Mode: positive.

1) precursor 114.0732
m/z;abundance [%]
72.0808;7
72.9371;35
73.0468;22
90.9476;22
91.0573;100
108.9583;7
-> Not annotated. It comes off at 595 s.

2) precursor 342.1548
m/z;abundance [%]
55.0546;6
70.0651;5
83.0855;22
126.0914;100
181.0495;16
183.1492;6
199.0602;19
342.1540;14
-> Best ion formula, uncertain: C16H24NO7+. It comes off at 588 s.
Peak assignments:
- 55.0546 = C4H7+
- 70.0651 = C4H8N+
- 83.0855 = C6H11+
- 126.0914 = C7H12NO+
- 181.0495 = C9H9O4+ loss of C7H15NO3
- 199.0602 = C9H11O5+ loss of C7H13NO2
- 342.1540 = C16H24NO7+ precursor

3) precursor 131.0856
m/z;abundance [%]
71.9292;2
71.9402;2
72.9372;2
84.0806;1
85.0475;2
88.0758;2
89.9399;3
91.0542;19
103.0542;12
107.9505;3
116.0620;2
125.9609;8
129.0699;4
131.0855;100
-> Composition C10H11+; not identified further. It comes off at 597 s.
Peak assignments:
- 91.0542 = C7H7+ loss of C3H4
- 103.0542 = C8H7+ loss of C2H4
- 116.0620 = C9H8+•
- 131.0855 = C10H11+ precursor

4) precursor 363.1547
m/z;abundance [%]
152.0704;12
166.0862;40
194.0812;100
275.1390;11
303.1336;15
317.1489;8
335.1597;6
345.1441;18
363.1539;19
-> Best ion formula, uncertain: C18H23N2O6+. It comes off at 588 s.
Peak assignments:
- 152.0704 = C8H10NO2+
- 166.0862 = C9H12NO2+ loss of C9H11NO4
- 194.0812 = C10H12NO3+ loss of C8H11NO3
- 275.1390 = C15H19N2O3+ loss of C3H4O3
- 303.1336 = C16H19N2O4+ loss of C2H4O2
- 317.1489 = C17H21N2O4+ loss of CH2O2
- 335.1597 = C17H23N2O5+ loss of CO
- 345.1441 = C18H21N2O5+ loss of H2O
- 363.1539 = C18H23N2O6+ precursor

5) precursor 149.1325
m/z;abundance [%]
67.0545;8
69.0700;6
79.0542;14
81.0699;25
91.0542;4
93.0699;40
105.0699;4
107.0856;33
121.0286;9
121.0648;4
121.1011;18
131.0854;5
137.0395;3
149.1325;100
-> Composition C11H17+; not identified further. It comes off at 589 s.
Peak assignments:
- 67.0545 = C5H7+ loss of C6H10
- 69.0700 = C5H9+ loss of C6H8
- 79.0542 = C6H7+ loss of C5H10
- 81.0699 = C6H9+ loss of C5H8
- 91.0542 = C7H7+ loss of C4H10
- 93.0699 = C7H9+ loss of C4H8
- 105.0699 = C8H9+ loss of C3H8
- 107.0856 = C8H11+ loss of C3H6
- 121.1011 = C9H13+ loss of C2H4
- 149.1325 = C11H17+ precursor

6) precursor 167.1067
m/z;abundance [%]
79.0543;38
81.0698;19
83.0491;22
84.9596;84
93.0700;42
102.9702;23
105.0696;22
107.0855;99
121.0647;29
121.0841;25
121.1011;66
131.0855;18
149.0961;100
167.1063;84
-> Composition C10H15O2+; not identified further. Possibly formed in the source. It comes off at 592 s.
Peak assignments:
- 79.0543 = C6H7+ loss of C4H8O2
- 81.0698 = C6H9+ loss of C4H6O2
- 83.0491 = C5H7O+ loss of C5H8O
- 93.0700 = C7H9+ loss of C3H6O2
- 105.0696 = C8H9+ loss of C2H6O2
- 107.0855 = C8H11+ loss of C2H4O2
- 121.0647 = C8H9O+ loss of C2H6O
- 121.1011 = C9H13+ loss of CH2O2
- 131.0855 = C10H11+ loss of 2 H2O
- 149.0961 = C10H13O+ loss of H2O
- 167.1063 = C10H15O2+ precursor

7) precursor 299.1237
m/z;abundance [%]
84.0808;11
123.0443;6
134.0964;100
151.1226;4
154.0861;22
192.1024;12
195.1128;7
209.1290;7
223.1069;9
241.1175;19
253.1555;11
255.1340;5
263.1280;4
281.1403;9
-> Ion C13H19N2O6+; neutral C13H18N2O6, RDBE 6; structure open. It comes off at 593 s.
Peak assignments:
- 84.0808 = C5H10N+
- 123.0443 = C7H7O2+ loss of C6H12N2O4
- 134.0964 = C9H12N+ loss of C4H7NO6
- 151.1226 = C9H15N2+ loss of C4H4O6
- 154.0861 = C8H12NO2+ loss of C5H7NO4
- 192.1024 = C11H14NO2+ loss of C2H5NO4
- 195.1128 = C10H15N2O2+ loss of C3H4O4
- 209.1290 = C11H17N2O2+ loss of C2H2O4
- 223.1069 = C11H15N2O3+ loss of C2H4O3
- 241.1175 = C11H17N2O4+ loss of C2H2O2
- 255.1340 = C12H19N2O4+ loss of CO2

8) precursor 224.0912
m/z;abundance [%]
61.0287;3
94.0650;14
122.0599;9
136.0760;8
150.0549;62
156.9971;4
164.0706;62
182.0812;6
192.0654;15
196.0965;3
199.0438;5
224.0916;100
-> Likely formula C11H13NO4 ([M+H]+, ion C11H14NO4+). It comes off at 589 s.
Peak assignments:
- 61.0287 = C2H5O2+ loss of C9H9NO2
- 94.0650 = C6H8N+ loss of C5H6O4
- 122.0599 = C7H8NO+ loss of C4H6O3
- 136.0760 = C8H10NO+ loss of C3H4O3
- 150.0549 = C8H8NO2+ loss of C3H6O2
- 164.0706 = C9H10NO2+ loss of C2H4O2
- 182.0812 = C9H12NO3+ loss of C2H2O
- 192.0654 = C10H10NO3+ loss of CH4O
- 196.0965 = C10H14NO3+ loss of CO
- 224.0916 = C11H14NO4+ precursor

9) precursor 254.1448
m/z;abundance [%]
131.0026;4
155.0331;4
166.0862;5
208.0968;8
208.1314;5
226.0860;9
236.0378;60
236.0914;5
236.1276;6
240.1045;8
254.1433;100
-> Unassigned. It comes off at 591 s.

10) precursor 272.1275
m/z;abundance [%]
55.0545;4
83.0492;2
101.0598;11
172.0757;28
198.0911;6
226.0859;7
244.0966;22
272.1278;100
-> Composition C16H18NO3+; not identified further. It comes off at 591 s.
Peak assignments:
- 55.0545 = C4H7+
- 83.0492 = C5H7O+ loss of C11H11NO2
- 101.0598 = C5H9O2+ loss of C11H9NO
- 172.0757 = C11H10NO+ loss of C5H8O2
- 198.0911 = C13H12NO+ loss of C3H6O2
- 226.0859 = C14H12NO2+ loss of C2H6O
- 244.0966 = C14H14NO3+ loss of C2H4
- 272.1278 = C16H18NO3+ precursor

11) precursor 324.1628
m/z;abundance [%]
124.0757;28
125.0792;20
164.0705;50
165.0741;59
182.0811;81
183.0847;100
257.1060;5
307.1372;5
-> No annotation. It comes off at 597 s.

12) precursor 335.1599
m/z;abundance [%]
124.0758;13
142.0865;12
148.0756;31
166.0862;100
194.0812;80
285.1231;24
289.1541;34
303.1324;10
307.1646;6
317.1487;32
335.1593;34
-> Composition C17H23N2O5+; not identified further. It comes off at 589 s.
Peak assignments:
- 124.0758 = C7H10NO+
- 142.0865 = C7H12NO2+ loss of C10H11NO3
- 148.0756 = C9H10NO+ loss of C8H13NO4
- 166.0862 = C9H12NO2+ loss of C8H11NO3
- 194.0812 = C10H12NO3+ loss of C7H11NO2
- 285.1231 = C16H17N2O3+ loss of CH6O2
- 289.1541 = C16H21N2O3+ loss of CH2O2
- 307.1646 = C16H23N2O4+ loss of CO
- 317.1487 = C17H21N2O4+ loss of H2O
- 335.1593 = C17H23N2O5+ precursor

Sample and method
Sample origin: Homo sapiens
Sample: material: stool; method: LC-MS/MS positive, data-dependent MS2 setting IE1; extract: wet; treatment: vegan diet
Title: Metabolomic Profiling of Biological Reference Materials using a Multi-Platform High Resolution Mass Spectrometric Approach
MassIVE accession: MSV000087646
